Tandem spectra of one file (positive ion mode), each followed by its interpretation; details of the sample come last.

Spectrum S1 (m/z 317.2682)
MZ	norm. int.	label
55.0547	287	C4H7+
57.0704	326	C4H9+
67.0546	173	C5H7+
69.0702	905	C5H9+
71.0858	158	C5H11+
81.0700	454	C6H9+
83.0857	934	C6H11+
93.0699	144	C7H9+
95.0855	440	C7H11+
97.0648	97	C6H9O+
97.1012	999	C7H13+
105.0698	118	C8H9+
107.0854	187	C8H11+
109.1012	306	C8H13+
111.1168	513	C8H15+
119.0855	178	C9H11+
121.1012	225	C9H13+
123.1167	194	C9H15+
125.1324	192	C9H17+
133.1011	265	C10H13+
135.1167	173	C10H15+
137.0960	96
147.1167	244	C11H15+
149.1325	188	C11H17+
151.1117	136
161.1325	255	C12H17+
163.1481	154
165.1275	159
175.1481	190
179.1430	159
189.1637	127
193.1587	112
245.2262	465
246.2295	103
263.2365	479	C18H31O+
264.2398	110
Result: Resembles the [M+H]+ spectrum of FA 18:1;O2 (m/z 315.2530); the precursor differs by +H2. Likely C18H36O4, observed as [M+H]+. The scaffold is a hypothesis. Eluted at 3.6 min.

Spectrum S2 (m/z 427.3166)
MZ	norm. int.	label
67.0545	36
69.0702	26
81.0700	66	C6H9+
83.0605	140	C4H7N2+
83.0856	25
84.0445	246	C4H6NO+
95.0855	68	C7H11+
101.0709	112	C4H9N2O+
102.0549	68	C4H8NO2+
109.1011	44	C8H13+
121.1011	21
123.1167	24
129.0658	551	C5H9N2O2+
130.0498	999	C5H8NO3+
131.0534	50
147.0763	451	C5H11N2O3+
148.0803	21
245.2263	33
263.2365	94	C18H31O+
392.2787	32
409.3060	73	C23H41N2O4+
410.3102	21
Result: C23H43N2O5+; most likely C23H42N2O5 as [M+H]+. No structure assigned. Likely class: Carboxylic acids and derivatives. Estimated probability 0.95. Eluted at 3.6 min.

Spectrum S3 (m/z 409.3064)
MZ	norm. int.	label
55.0547	26
57.0704	41	C4H9+
67.0546	65	C5H7+
69.0702	88	C5H9+
71.0858	28
81.0701	96	C6H9+
83.0605	145	C4H7N2+
83.0856	71	C6H11+
84.0445	254	C4H6NO+
89.0597	146
93.0699	39
95.0855	110	C7H11+
97.1012	69	C7H13+
101.0709	104	C4H9N2O+
102.0549	56	C4H8NO2+
107.0855	36
109.1012	85	C8H13+
111.1168	59	C8H15+
119.0853	24
121.1012	36
123.1167	49	C9H15+
129.0658	490	C5H9N2O2+
130.0498	999	C5H8NO3+
131.0532	46
133.0858	61
133.1008	27
135.1169	24
137.1325	23
147.0763	411	C5H11N2O3+
177.1124	32
195.1226	120
245.2260	31
261.1094	61
263.2367	79	C18H31O+
375.3105	43
409.3022	24	C23H41N2O4+ precursor
Result: C23H41N2O4+; most likely C23H40N2O4 as [M+H]+. No structure assigned. Likely class: Carboxylic acids and derivatives. Estimated probability 0.90. Eluted at 3.6 min.

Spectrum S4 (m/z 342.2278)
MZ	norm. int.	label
67.0546	27
69.0702	36
81.0700	43	C6H9+
83.0858	22
86.0965	999	C5H12N+
87.0998	50
91.0542	24
93.0699	38
95.0855	54	C7H11+
105.0335	67	C7H5O+
105.0699	25
107.0854	31
109.1012	46	C8H13+
119.0856	24
132.1019	520	C6H14NO2+
133.0284	35
133.1005	72	C10H13+
135.1167	21
137.0961	35
147.1168	72	C11H15+
149.0598	123	C9H9O2+
151.1118	27
163.0753	77	C10H11O2+
165.1273	31
175.1116	23
193.1222	66	C12H17O2+
278.2110	78	C17H28NO2+
296.2213	22
324.2175	39
342.2285	39	C18H32NO5+ precursor
Result: C18H32NO5+; most likely C18H31NO5 as [M+H]+. No structure assigned. Likely class: Carboxylic acids and derivatives. Estimated probability 0.91. Eluted at 3.7 min.

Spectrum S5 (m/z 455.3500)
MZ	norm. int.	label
55.0547	95
57.0704	144	C4H9+
67.0546	66	C5H7+
69.0702	322	C5H9+
70.0654	443	C4H8N+
71.0859	96	C5H11+
81.0701	115	C6H9+
83.0857	192	C6H11+
85.1014	48
89.0598	370
93.0699	86	C7H9+
95.0856	142	C7H11+
97.1012	239	C7H13+
101.0598	74
107.0855	96	C8H11+
109.1013	124	C8H13+
111.1168	241
112.0757	999	C6H10NO+
113.0791	51
115.0864	87	C5H11N2O+
119.0857	60	C9H11+
121.1011	75	C9H13+
123.0808	54	C8H11O+
123.1167	54	C9H15+
125.0961	100	C8H13O+
125.1324	68
129.1021	137	C6H13N2O+
133.0859	260
133.1009	54	C10H13+
140.0682	74
163.0753	49
175.1078	776	C7H15N2O3+
177.1122	59
239.1487	216
419.3302	69
437.3404	99
Result: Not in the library, but it fragments like a known compound (CCCCCCCCCCCCCCCC(=O)NCCCC(NC(C)=O)C(=O)O) offset by +42.0106 = +C2H2O. Formula C25H46N2O5, [M+H]+. Treat the relationship as a lead only. Eluted at 3.7 min.

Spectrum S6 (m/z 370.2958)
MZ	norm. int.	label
60.0812	131	C3H10N+
69.0702	21
85.0285	999	C4H5O2+
86.0318	44
95.0855	27
107.0856	23
109.1012	29
121.1011	32
135.1166	25
144.1018	28
191.1793	32
209.1900	27
311.2208	49	C18H31O4+
370.2954	410	C21H40NO4+ precursor
Result: CAR 14:1, C21H39NO4, [M+H]+; acylcarnitine by its class-specific fragments. Eluted at 3.7 min.

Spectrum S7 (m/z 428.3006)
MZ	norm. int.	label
67.0546	45	C5H7+
69.0702	24
81.0700	72	C6H9+
83.0856	24
84.0445	283	C4H6NO+
93.0699	23
95.0855	78	C7H11+
102.0549	267	C4H8NO2+
107.0855	22
109.1011	50	C8H13+
121.1012	25
123.1166	25
130.0498	771	C5H8NO3+
131.0532	37
133.1011	21
148.0603	999	C5H10NO4+
149.0640	51
245.2260	32
263.2365	54	C18H31O+
410.2899	56	C23H40NO5+
Result: C23H42NO6+; most likely C23H41NO6 as [M+H]+. No structure assigned. Likely class: Carboxylic acids and derivatives. Estimated probability 0.95. Eluted at 3.7 min.

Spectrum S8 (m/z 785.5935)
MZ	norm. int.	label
81.0702	79	C6H9+
89.0598	68
93.0700	80	C7H9+
95.0491	59	C6H7O+
95.0854	78	C7H11+
105.0699	55	C8H9+
107.0854	101	C8H11+
109.1012	62	C8H13+
119.0856	42	C9H11+
121.1012	68	C9H13+
123.0803	40	C8H11O+
125.0960	40
133.0860	47
133.1012	58	C10H13+
135.1168	101	C10H15+
145.1014	43	C11H13+
147.1168	81	C11H15+
149.1324	53	C11H17+
161.1323	96	C12H17+
163.1483	42	C12H19+
175.1476	77	C13H19+
184.0735	49
189.1631	43	C14H21+
195.1382	57	C12H19O2+
201.1635	52	C15H21+
215.1796	68	C16H23+
221.1544	40
229.1952	46	C17H25+
243.2107	61	C18H27+
247.1693	54	C16H23O2+
275.2003	50	C18H27O2+
321.2576	43	C24H33+
339.2686	67	C24H35O+
357.2787	999	C24H37O2+
358.2823	238
471.3056	42
Result: Composition C48H81O8+; not identified further. Likely class: Steroids and steroid derivatives. Estimated probability 1.00. Eluted at 3.8 min.

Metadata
Organism or sample type: Homo sapiens
Instrument: Q Exactive
Extract: ethanol-water (9:1)
Time: day 9
Method: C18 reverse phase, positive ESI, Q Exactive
Material: feces
